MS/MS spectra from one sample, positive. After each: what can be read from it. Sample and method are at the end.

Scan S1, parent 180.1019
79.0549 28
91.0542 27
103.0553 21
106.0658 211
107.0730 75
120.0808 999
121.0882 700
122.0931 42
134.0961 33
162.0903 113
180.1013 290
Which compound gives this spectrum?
Ion formula C10H14NO2+; adduct and structure open. Class: Pyridines and derivatives. May be an in-source fragment. (p = 1.00). Retention 4.3 min.
Fragment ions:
  m/z 106.0658 C7H8N+ (C3H6O2 lost)
  m/z 120.0808 C8H10N+ (C2H4O2 lost)
  m/z 162.0903 C10H12NO+ (H2O lost)
  m/z 180.1013 precursor

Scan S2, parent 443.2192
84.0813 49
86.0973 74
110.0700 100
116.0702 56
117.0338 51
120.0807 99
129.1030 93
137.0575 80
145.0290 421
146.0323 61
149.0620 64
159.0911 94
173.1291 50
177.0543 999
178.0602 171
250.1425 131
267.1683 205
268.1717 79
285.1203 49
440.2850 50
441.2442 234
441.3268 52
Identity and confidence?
Ion formula C24H31N2O6+; adduct and structure open. Class: Cinnamic acids and derivatives. (p = 0.95). Retention 4.1 min.
Fragment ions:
  m/z 84.0813 C5H10N+
  m/z 86.0973 C5H12N+
  m/z 116.0702 C5H10NO2+
  m/z 117.0338 C8H5O+
  m/z 120.0807 C8H10N+
  m/z 129.1030 C6H13N2O+
  m/z 137.0575 C3H9N2O4+
  m/z 145.0290 C9H5O2+
  m/z 159.0911 C10H11N2+
  m/z 173.1291 C8H17N2O2+
  m/z 177.0543 C10H9O3+
  m/z 250.1425 C14H20NO3+ (C10H11NO3 lost)

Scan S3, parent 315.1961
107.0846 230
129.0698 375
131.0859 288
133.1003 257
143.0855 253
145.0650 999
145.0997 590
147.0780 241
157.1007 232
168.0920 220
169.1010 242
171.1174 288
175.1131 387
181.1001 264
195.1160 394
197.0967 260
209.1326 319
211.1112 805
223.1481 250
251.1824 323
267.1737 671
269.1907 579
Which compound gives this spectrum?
Ion formula C20H27O3+; adduct and structure open. (p = 1.00). Retention 4.4 min.
Fragment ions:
  m/z 107.0846 C8H11+
  m/z 129.0698 C10H9+ (C10H18O3 lost)
  m/z 131.0859 C10H11+ (C10H16O3 lost)
  m/z 133.1003 C10H13+ (C10H14O3 lost)
  m/z 143.0855 C11H11+ (C9H16O3 lost)
  m/z 145.0650 C10H9O+ (C10H18O2 lost)
  m/z 145.0997 C11H13+ (C9H14O3 lost)
  m/z 157.1007 C12H13+ (C8H14O3 lost)
  m/z 169.1010 C13H13+ (C7H14O3 lost)
  m/z 171.1174 C13H15+ (C7H12O3 lost)
  m/z 175.1131 C12H15O+ (C8H12O2 lost)
  m/z 181.1001 C14H13+ (C6H14O3 lost)
  m/z 195.1160 C15H15+ (C5H12O3 lost)
  m/z 197.0967 C14H13O+ (C6H14O2 lost)
  m/z 209.1326 C16H17+ (C4H10O3 lost)
  m/z 211.1112 C15H15O+ (C5H12O2 lost)
  m/z 223.1481 C17H19+ (C3H8O3 lost)
  m/z 251.1824 C19H23+ (CH2O2 + H2O lost)
  m/z 267.1737 C19H23O+ (CH4O2 lost)
  m/z 269.1907 C19H25O+ (CH2O2 lost)

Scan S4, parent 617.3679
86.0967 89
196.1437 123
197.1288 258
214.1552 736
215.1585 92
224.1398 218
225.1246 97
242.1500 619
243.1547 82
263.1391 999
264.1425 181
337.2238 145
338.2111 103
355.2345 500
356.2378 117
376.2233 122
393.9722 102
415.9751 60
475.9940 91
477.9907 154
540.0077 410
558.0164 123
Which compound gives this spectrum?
C31H49N6O7+; most likely C31H48N6O7 as [M+H]+. No structure assigned. Class: Polypeptides. (p = 0.98). Retention 4.2 min.
Fragment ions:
  m/z 86.0967 C5H12N+
  m/z 196.1437 C10H18N3O+
  m/z 197.1288 C10H17N2O2+
  m/z 214.1552 C10H20N3O2+
  m/z 224.1398 C11H18N3O2+
  m/z 225.1246 C11H17N2O3+
  m/z 242.1500 C11H20N3O3+
  m/z 263.1391 C14H19N2O3+

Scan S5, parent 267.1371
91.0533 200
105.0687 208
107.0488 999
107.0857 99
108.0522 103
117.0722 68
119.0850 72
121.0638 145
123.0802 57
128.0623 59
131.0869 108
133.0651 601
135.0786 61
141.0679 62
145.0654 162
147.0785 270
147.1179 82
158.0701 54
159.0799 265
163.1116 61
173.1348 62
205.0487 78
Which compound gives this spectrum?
Ion formula C18H19O2+; adduct and structure open. (p = 0.96). Retention 4.1 min.
Fragment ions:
  m/z 91.0533 C7H7+ (C11H12O2 lost)
  m/z 105.0687 C8H9+ (C10H10O2 lost)
  m/z 107.0488 C7H7O+ (C11H12O lost)
  m/z 107.0857 C8H11+ (C10H8O2 lost)
  m/z 119.0850 C9H11+ (C9H8O2 lost)
  m/z 121.0638 C8H9O+ (C10H10O lost)
  m/z 123.0802 C8H11O+ (C10H8O lost)
  m/z 131.0869 C10H11+ (C8H8O2 lost)
  m/z 133.0651 C9H9O+ (C9H10O lost)
  m/z 145.0654 C10H9O+ (C8H10O lost)
  m/z 147.1179 C11H15+ (C7H4O2 lost)
  m/z 159.0799 C11H11O+ (C7H8O lost)
  m/z 163.1116 C11H15O+ (C7H4O lost)

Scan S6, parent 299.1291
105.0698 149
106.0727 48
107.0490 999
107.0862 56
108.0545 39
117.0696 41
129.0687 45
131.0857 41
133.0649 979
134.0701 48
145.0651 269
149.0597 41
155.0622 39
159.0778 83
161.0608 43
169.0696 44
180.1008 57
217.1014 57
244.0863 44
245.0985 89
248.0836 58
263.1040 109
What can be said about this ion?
C18H18O4, [M+H]+: Enterolactone or an isomer (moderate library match). O=C1OCC(Cc2cccc(O)c2)C1Cc1cccc(O)c1. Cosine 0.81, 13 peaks. Retention 4.6 min.
Fragment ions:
  m/z 105.0698 C8H9+ (C10H10O4 lost)
  m/z 107.0490 C7H7O+ (C11H12O3 lost)
  m/z 133.0649 C9H9O+ (C9H10O3 lost)
  m/z 145.0651 C10H9O+ (C8H10O3 lost)
  m/z 149.0597 C9H9O2+ (C9H10O2 lost)
  m/z 161.0608 C10H9O2+ (C8H10O2 lost)
  m/z 217.1014 C17H13+ (CH6O4 lost)
  m/z 245.0985 C18H13O+ (3 H2O lost)
  m/z 263.1040 C18H15O2+ (2 H2O lost)

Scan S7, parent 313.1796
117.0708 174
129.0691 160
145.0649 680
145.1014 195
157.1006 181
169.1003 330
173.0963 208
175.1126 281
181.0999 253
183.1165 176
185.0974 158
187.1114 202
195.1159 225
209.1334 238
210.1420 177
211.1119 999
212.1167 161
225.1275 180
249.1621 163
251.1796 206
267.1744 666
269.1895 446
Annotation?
Ion formula C20H25O3+; adduct and structure open. (p = 1.00). Retention 4.4 min.
Fragment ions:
  m/z 117.0708 C9H9+ (C11H16O3 lost)
  m/z 129.0691 C10H9+ (C10H16O3 lost)
  m/z 145.0649 C10H9O+ (C10H16O2 lost)
  m/z 145.1014 C11H13+ (C9H12O3 lost)
  m/z 157.1006 C12H13+ (C8H12O3 lost)
  m/z 169.1003 C13H13+ (C7H12O3 lost)
  m/z 173.0963 C12H13O+ (C8H12O2 lost)
  m/z 175.1126 C12H15O+ (C8H10O2 lost)
  m/z 181.0999 C14H13+ (C6H12O3 lost)
  m/z 183.1165 C14H15+ (C6H10O3 lost)
  m/z 185.0974 C13H13O+ (C7H12O2 lost)
  m/z 187.1114 C13H15O+ (C7H10O2 lost)
  m/z 195.1159 C15H15+ (C5H10O3 lost)
  m/z 209.1334 C16H17+ (C4H8O3 lost)
  m/z 211.1119 C15H15O+ (C5H10O2 lost)
  m/z 225.1275 C16H17O+ (C4H8O2 lost)
  m/z 249.1621 C19H21+ (CH2O2 + H2O lost)
  m/z 251.1796 C19H23+ (CH2O3 lost)
  m/z 267.1744 C19H23O+ (CH2O2 lost)
  m/z 269.1895 C19H25O+ (CO2 lost)

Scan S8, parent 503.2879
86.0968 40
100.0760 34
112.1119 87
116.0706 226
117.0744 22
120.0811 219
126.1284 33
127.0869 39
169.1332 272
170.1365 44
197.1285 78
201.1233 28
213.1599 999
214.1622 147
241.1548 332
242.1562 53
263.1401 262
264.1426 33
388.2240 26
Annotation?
Ion formula C26H39N4O6+; adduct and structure open. (p = 0.96). Retention 4.1 min.
Fragment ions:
  m/z 86.0968 C5H12N+
  m/z 112.1119 C7H14N+
  m/z 116.0706 C5H10NO2+
  m/z 120.0811 C8H10N+
  m/z 169.1332 C9H17N2O+
  m/z 197.1285 C10H17N2O2+
  m/z 213.1599 C11H21N2O2+
  m/z 241.1548 C12H21N2O3+
  m/z 263.1401 C14H19N2O3+

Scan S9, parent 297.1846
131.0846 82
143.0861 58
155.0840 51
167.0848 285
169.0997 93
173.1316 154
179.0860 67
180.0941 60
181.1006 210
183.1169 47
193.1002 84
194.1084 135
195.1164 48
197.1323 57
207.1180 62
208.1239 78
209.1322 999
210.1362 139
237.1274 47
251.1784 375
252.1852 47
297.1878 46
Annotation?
Ion formula C20H25O2+; adduct and structure open. (p = 1.00). Retention 4.5 min.
Ranked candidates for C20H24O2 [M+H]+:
  0.39 CC(C)c1ccc2c(c1)CCC1C3=C(CCC21C)C(=O)OC3
  0.61 none of these
Fragment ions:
  m/z 131.0846 C10H11+ (C10H14O2 lost)
  m/z 143.0861 C11H11+ (C9H14O2 lost)
  m/z 155.0840 C12H11+ (C8H14O2 lost)
  m/z 167.0848 C13H11+ (C7H14O2 lost)
  m/z 169.0997 C13H13+ (C7H12O2 lost)
  m/z 173.1316 C13H17+ (C7H8O2 lost)
  m/z 179.0860 C14H11+ (C6H14O2 lost)
  m/z 181.1006 C14H13+ (C6H12O2 lost)
  m/z 183.1169 C14H15+ (C6H10O2 lost)
  m/z 193.1002 C15H13+ (C5H12O2 lost)
  m/z 195.1164 C15H15+ (C5H10O2 lost)
  m/z 197.1323 C15H17+ (C5H8O2 lost)
  m/z 207.1180 C16H15+ (C4H10O2 lost)
  m/z 209.1322 C16H17+ (C4H8O2 lost)
  m/z 237.1274 C17H17O+ (C3H8O lost)
  m/z 251.1784 C19H23+ (CH2O2 lost)
  m/z 297.1878 precursor

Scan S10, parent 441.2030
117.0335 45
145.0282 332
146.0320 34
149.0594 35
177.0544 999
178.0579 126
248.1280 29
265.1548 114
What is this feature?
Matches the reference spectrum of Diferuloyl putrescine. Formula C24H28N2O6, ion [M+H]+, structure COc1cc(C=CC(=O)NCCCCNC(=O)C=Cc2ccc(O)c(OC)c2)ccc1O. Retention 4.2 min.
Fragment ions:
  m/z 117.0335 C8H5O+
  m/z 145.0282 C9H5O2+
  m/z 149.0594 C9H9O2+
  m/z 177.0544 C10H9O3+ feruloyl acylium
  m/z 248.1280 C14H18NO3+ (C10H11NO3 lost)
  m/z 265.1548 C14H21N2O3+ (C10H8O3 lost)

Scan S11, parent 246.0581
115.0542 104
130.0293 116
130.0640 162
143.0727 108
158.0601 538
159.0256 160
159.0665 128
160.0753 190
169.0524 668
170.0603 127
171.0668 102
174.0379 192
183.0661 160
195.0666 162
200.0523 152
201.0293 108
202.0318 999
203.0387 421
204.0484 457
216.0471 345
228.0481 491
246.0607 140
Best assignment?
Ion formula C13H12NO2S+; adduct and structure open. (p = 0.93). Retention 4.6 min.
Fragment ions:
  m/z 115.0542 C9H7+ (C4H5NO2S lost)
  m/z 130.0640 C9H8N+ (C4H4O2S lost)
  m/z 158.0601 C10H8NO+ (C3H4OS lost)
  m/z 159.0256 C10H7S+ (C3H5NO2 lost)
  m/z 160.0753 C10H10NO+ (C3H2OS lost)
  m/z 170.0603 C11H8NO+ (C2H4OS lost)
  m/z 174.0379 C10H8NS+ (C3H4O2 lost)
  m/z 200.0523 C12H10NS+ (CH2O2 lost)
  m/z 202.0318 C11H8NOS+ (C2H4O lost)
  m/z 204.0484 C11H10NOS+ (C2H2O lost)
  m/z 216.0471 C12H10NOS+ (CH2O lost)
  m/z 228.0481 C13H10NOS+ (H2O lost)
  m/z 246.0607 precursor

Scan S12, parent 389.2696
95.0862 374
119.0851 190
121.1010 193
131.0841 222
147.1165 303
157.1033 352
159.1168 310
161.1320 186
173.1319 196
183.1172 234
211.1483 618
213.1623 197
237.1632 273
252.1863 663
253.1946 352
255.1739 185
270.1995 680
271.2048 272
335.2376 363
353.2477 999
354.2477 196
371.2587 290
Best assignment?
Ion formula C24H37O4+; adduct and structure open. Class: Steroids and steroid derivatives. (p = 1.00). Retention 4.6 min.
Fragment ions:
  m/z 95.0862 C7H11+
  m/z 119.0851 C9H11+
  m/z 121.1010 C9H13+
  m/z 131.0841 C10H11+
  m/z 147.1165 C11H15+
  m/z 157.1033 C12H13+
  m/z 159.1168 C12H15+
  m/z 161.1320 C12H17+
  m/z 173.1319 C13H17+
  m/z 183.1172 C14H15+
  m/z 211.1483 C16H19+ (C8H18O4 lost)
  m/z 213.1623 C16H21+ (C8H16O4 lost)
  m/z 253.1946 C19H25+ (C5H12O4 lost)
  m/z 255.1739 C18H23O+ (C6H14O3 lost)
  m/z 335.2376 C24H31O+ (3 H2O lost)
  m/z 353.2477 C24H33O2+ (2 H2O lost)
  m/z 371.2587 C24H35O3+ (H2O lost)

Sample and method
Organism or sample type: Mus musculus
Instrument: maXis
Study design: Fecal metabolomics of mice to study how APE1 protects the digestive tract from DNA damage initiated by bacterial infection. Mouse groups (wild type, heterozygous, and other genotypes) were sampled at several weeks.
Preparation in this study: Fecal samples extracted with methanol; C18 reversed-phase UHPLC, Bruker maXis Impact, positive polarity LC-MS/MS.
Material: feces
Method: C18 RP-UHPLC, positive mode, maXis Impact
Extract: methanol
Dataset: SEED Mouse Fecal
